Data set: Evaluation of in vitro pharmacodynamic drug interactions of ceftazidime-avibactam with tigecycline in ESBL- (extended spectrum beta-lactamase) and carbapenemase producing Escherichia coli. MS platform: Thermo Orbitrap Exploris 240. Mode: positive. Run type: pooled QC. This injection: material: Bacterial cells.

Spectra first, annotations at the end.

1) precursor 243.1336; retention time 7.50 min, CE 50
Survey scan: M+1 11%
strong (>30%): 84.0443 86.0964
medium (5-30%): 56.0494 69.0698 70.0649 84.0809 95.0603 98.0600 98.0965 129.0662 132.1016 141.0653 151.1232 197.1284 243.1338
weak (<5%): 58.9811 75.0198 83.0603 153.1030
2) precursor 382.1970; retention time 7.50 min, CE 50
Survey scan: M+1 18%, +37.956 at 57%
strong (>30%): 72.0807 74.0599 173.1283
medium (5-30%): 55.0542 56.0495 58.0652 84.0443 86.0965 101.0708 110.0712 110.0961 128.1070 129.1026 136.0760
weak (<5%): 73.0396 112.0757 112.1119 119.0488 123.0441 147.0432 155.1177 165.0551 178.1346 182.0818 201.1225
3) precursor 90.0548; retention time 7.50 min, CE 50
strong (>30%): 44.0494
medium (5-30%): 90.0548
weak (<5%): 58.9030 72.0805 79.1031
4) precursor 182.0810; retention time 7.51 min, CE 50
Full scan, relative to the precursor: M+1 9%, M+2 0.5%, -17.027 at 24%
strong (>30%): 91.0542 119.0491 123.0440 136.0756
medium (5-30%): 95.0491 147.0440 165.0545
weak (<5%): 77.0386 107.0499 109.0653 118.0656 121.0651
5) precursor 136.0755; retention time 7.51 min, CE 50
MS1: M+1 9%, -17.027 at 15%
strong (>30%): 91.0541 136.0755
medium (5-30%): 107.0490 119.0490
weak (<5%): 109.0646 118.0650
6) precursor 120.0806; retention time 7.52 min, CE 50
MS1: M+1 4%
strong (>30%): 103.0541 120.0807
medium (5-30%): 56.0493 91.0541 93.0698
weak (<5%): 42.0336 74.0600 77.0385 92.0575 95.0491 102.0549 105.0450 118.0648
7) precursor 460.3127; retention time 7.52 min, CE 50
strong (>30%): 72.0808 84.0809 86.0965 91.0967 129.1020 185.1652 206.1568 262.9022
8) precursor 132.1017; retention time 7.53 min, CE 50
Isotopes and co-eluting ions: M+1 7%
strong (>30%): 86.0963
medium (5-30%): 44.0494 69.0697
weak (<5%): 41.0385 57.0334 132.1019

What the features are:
1 (243.1336): The ion is C11H19N2O4+. Likely class: Carboxylic acids and derivatives. Estimated probability 1.00.
Assigned peaks: 56.0494: C3H6N+ (loss of C8H13NO4); 69.0698: C5H9+ (loss of C6H10N2O4); 70.0649: C4H8N+ (loss of C7H11NO4); 84.0443: C4H6NO+ (loss of C7H13NO3); 84.0809: C5H10N+ (loss of C6H9NO4); 86.0964: C5H12N+ (loss of C6H7NO4); 95.0603: C5H7N2+ (loss of C6H12O4); 98.0600: C5H8NO+ (loss of C6H11NO3); 98.0965: C6H12N+ (loss of C5H7NO4); 129.0662: C5H9N2O2+ (loss of C6H10O2); 132.1016: C6H14NO2+ (loss of C5H5NO2); 141.0653: C6H9N2O2+ (loss of C5H10O2); 151.1232: C9H15N2+ (loss of C2H4O4); 197.1284: C10H17N2O2+ (loss of CH2O2); 243.1338: precursor
2 (382.1970): Likely formula C18H27N3O6 ([M+H]+, ion C18H28N3O6+). Likely class: Polypeptides.
Structure candidates for C18H27N3O6 [M+H]+, most likely first: Thr-Val-Tyr, CC(C)C(NC(=O)C(N)C(C)O)C(=O)NC(Cc1ccc(O)cc1)C(=O)O (0.50); Val-Thr-Tyr, CC(C)C(N)C(=O)NC(C(=O)NC(Cc1ccc(O)cc1)C(=O)O)C(C)O (0.04); other (0.46)
Assigned peaks: 55.0542: C4H7+; 56.0495: C3H6N+; 58.0652: C3H8N+; 72.0807: C4H10N+; 74.0599: C3H8NO+; 84.0443: C4H6NO+; 86.0965: C5H12N+; 101.0708: C4H9N2O+; 110.0712: C5H8N3+; 110.0961: C7H12N+; 112.1119: C7H14N+; 128.1070: C7H14NO+; 129.1026: C6H13N2O+; 136.0760: C8H10NO+; 165.0551: C9H9O3+; 173.1283: C8H17N2O2+
3 (90.0548): The ion is C3H8NO2+.
Structure candidates for C3H7NO2 [M+H]+, most likely first: Alanine, CC(N)C(=O)O (0.05); Sarcosine, CNCC(=O)O (0.05); beta-Alanine, NCCC(=O)O (0.04); other (0.86)
Assigned peaks: 44.0494: C2H6N+ (loss of CH2O2); 90.0548: precursor
4 (182.0810): C9H11NO3, seen as [M+H]+. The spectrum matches Tyrosine, NC(Cc1ccc(O)cc1)C(=O)O (MSI level 2). Class: Carboxylic acids and derivatives.
Assigned peaks: 77.0386: C6H5+ (loss of C3H7NO3); 91.0542: C7H7+ (loss of C2H5NO3); 95.0491: C6H7O+ (loss of C3H5NO2); 107.0499: C7H7O+ (loss of C2H5NO2); 109.0653: C7H9O+ (loss of C2H3NO2); 119.0491: C8H7O+ (loss of CH5NO2); 121.0651: C8H9O+ (loss of CH3NO2); 123.0440: C7H7O2+ (loss of C2H5NO); 136.0756: C8H10NO+ (loss of CH2O2); 147.0440: C9H7O2+ (loss of H2O + NH3); 165.0545: C9H9O3+ (loss of NH3)
5 (136.0755): The ion is C8H10NO+. Possibly formed in the source. Estimated probability 1.00.
Assigned peaks: 91.0541: C7H7+ (loss of CH3NO); 107.0490: C7H7O+ (loss of CH3N); 119.0490: C8H7O+ (loss of NH3); 136.0755: precursor
6 (120.0806): The ion is C8H10N+. Possibly formed in the source.
Assigned peaks: 56.0493: C3H6N+ (loss of C5H4); 77.0385: C6H5+ (loss of C2H5N); 91.0541: C7H7+ (loss of CH3N); 93.0698: C7H9+ (loss of HCN); 103.0541: C8H7+ (loss of NH3); 120.0807: precursor
7 (460.3127): Likely formula C21H41N5O6 ([M+H]+, ion C21H42N5O6+). Estimated probability 0.93.
Assigned peaks: 72.0808: C4H10N+; 84.0809: C5H10N+; 86.0965: C5H12N+; 129.1020: C6H13N2O+; 185.1652: C10H21N2O+
8 (132.1017): [M+H]+ of C6H13NO2. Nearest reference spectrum Leucine, CC(C)CC(N)C(=O)O; the fit is partial, so an isomer is as likely. The isomer Norleucine (CCCCC(N)C(=O)O) fits about as well. Belongs to Organic acids and derivatives > Carboxylic acids and derivatives.
Assigned peaks: 41.0385: C3H5+ (loss of C3H9NO2); 44.0494: C2H6N+ (loss of C4H8O2); 69.0697: C5H9+ (loss of CH5NO2); 86.0963: C5H12N+ (loss of CH2O2); 132.1019: precursor
